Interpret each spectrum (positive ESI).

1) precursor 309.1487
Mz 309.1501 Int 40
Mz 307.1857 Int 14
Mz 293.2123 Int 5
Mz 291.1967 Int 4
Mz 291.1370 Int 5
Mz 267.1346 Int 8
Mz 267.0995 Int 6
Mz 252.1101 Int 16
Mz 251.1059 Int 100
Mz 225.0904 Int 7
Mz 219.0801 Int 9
Ion formula C20H21O3+; adduct and structure open. (p = 0.98). tR 201 s.
Peak formulas, by exact mass: 309.1501: precursor; 291.1370: C20H19O2+; 267.1346: C18H19O2+; 267.0995: C17H15O3+; 251.1059: C17H15O2+; 225.0904: C15H13O2+; 219.0801: C16H11O+

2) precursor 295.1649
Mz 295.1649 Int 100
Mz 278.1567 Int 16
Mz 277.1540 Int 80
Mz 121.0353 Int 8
The ion is best explained as C15H23N2O4+. tR 178 s.
Peak formulas, by exact mass: 295.1649: precursor; 277.1540: C15H21N2O3+

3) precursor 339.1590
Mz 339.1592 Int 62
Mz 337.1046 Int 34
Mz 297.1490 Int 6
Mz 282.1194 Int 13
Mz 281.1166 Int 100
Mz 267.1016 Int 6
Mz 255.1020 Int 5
Ion formula C21H23O4+; adduct and structure open. (p = 0.99). tR 208 s.
Peak formulas, by exact mass: 339.1592: precursor; 297.1490: C19H21O3+; 281.1166: C18H17O3+; 267.1016: C17H15O3+; 255.1020: C16H15O3+

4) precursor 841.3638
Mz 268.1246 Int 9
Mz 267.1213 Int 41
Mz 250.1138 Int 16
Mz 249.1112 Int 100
Ion formula C44H57O16+; adduct and structure open. (p = 0.94). tR 159 s.
Peak formulas, by exact mass: 267.1213: C14H19O5+; 249.1112: C14H17O4+
Chance of each structure for C22H28O8 [2M+H]+: 30% Lyoniresinol, COc1cc(C2c3c(cc(OC)c(O)c3OC)CC(CO)C2CO)cc(OC)c1O; 11% COc1cc(C2c3c(cc(OC)c(OC)c3O)CC(CO)C2CO)cc(OC)c1O; 59% none of these

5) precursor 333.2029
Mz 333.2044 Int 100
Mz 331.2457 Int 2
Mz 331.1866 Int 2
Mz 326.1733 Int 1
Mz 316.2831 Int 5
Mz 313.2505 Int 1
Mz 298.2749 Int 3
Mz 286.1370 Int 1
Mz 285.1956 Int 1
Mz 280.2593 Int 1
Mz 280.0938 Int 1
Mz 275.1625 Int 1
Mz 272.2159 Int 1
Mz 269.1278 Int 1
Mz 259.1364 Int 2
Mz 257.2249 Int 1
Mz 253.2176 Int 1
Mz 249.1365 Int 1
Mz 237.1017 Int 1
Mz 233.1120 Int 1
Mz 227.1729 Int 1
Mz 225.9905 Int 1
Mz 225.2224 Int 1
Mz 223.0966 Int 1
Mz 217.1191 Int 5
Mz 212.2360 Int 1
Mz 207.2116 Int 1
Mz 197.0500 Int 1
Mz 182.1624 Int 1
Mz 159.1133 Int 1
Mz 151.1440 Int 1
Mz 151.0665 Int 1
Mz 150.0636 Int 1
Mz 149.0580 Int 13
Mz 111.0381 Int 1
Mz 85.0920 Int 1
Ion formula C18H30NaO4+; adduct and structure open. Another ion of the same compound would help confirm this. (p = 0.97). tR 235 s.
Peak formulas, by exact mass: 333.2044: precursor; 253.2176: C16H29O2+; 233.1120: C12H18NaO3+; 225.2224: C15H29O+; 217.1191: C12H18NaO2+; 207.2116: C15H27+

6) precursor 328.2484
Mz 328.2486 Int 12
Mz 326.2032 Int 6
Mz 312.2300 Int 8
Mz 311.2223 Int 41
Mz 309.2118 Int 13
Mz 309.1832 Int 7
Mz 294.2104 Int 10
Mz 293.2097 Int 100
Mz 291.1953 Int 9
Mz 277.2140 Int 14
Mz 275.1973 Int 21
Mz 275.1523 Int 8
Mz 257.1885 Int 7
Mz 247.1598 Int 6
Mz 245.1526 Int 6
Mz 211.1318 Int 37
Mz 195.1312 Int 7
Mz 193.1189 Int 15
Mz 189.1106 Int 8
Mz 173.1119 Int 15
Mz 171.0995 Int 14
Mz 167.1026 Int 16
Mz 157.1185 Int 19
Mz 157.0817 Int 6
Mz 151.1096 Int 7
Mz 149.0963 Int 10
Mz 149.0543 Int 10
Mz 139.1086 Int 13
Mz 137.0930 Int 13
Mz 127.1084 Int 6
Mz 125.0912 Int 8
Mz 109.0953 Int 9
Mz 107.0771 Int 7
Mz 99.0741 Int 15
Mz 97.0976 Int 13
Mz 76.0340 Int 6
Ion formula C18H34NO4+; adduct and structure open. (p = 0.92). tR 211 s.
Peak formulas, by exact mass: 328.2486: precursor; 311.2223: C18H31O4+; 293.2097: C18H29O3+; 275.1973: C18H27O2+; 257.1885: C18H25O+; 211.1318: C12H19O3+; 189.1106: C9H17O4+; 171.0995: C9H15O3+; 151.1096: C10H15O+; 149.0963: C10H13O+

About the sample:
Sample origin: Homo sapiens
MS platform: maXis
Clinical group: healthy
Material: skin
Title: DrugMetabolism
Keywords: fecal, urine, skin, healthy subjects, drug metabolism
